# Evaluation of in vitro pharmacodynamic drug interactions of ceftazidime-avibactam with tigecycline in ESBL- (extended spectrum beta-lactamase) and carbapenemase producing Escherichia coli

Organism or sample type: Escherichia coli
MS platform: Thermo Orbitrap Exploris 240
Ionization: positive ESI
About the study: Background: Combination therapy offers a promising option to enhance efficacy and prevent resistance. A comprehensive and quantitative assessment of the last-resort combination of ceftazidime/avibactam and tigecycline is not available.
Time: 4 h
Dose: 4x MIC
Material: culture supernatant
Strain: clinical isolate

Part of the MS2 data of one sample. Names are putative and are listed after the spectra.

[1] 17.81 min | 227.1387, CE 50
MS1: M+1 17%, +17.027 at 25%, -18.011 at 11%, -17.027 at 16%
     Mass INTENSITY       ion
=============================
   58.065        50  C3H8N+
   66.073        41
   68.049        66  C4H6N+
   70.065       100  C4H8N+
   86.097        62 C5H12N+
  181.134        70 C10H17N2O+ (loss of CH2O2)
[2] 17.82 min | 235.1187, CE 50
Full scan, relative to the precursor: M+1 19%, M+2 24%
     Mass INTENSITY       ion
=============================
   56.978        16
   70.065        45 C4H8N+ pyrrolinium (proline/pyrrolidine immonium)
   82.053        26
  110.071       100 C5H8N3+ histidine immonium
  235.119        94 C11H15N4O2+ precursor
[3] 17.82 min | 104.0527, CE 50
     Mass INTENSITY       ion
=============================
   56.049       100 C3H6N+ (loss of CH4S)
   57.033         8
   58.065         9 C3H8N+ (loss of CH2S)
   61.011        61 C2H5S+ (loss of C2H5N)
   74.060         5
   86.060         4
   87.044         7
[4] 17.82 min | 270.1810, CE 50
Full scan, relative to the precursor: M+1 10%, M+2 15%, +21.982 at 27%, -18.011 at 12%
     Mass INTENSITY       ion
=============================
   69.011        67
   84.081        89 C5H10N+
   86.097        88 C5H12N+
  112.076        97 C6H10NO+
  141.102        96 C7H13N2O+
  225.159       100 C12H21N2O2+ (loss of CH3NO)
[5] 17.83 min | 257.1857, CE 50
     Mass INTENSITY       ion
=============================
   70.065        17  C4H8N+
   84.081        10 C5H10N+
   98.060        38 C5H8NO+
   98.096       100 C6H12N+
  139.086         8 C7H11N2O+
  152.843         9
  209.163         7

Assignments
1 (227.1387): C11H19N2O3+; most likely C11H18N2O3 as [M+H]+. No structure assigned. Class: Carboxylic acids and derivatives.
2 (235.1187): Best structure, with high confidence: Cyclo(his-pro), O=C1C(Cc2cnc[nH]2)N=C(O)C2CCCN12 (C11H14N4O2, [M+H]+). Class: Carboxylic acids and derivatives.
Ranked candidates for C11H14N4O2 [M+H]+: 0.96 Cyclo(his-pro), O=C1C(Cc2cnc[nH]2)N=C(O)C2CCCN12 | 0.04 something else
3 (104.0527): Composition C4H10NS+; not identified further. Possibly formed in the source.
4 (270.1810): Composition C13H24N3O3+; not identified further. Class: Carboxylic acids and derivatives.
5 (257.1857): Composition C13H25N2O3+; not identified further.
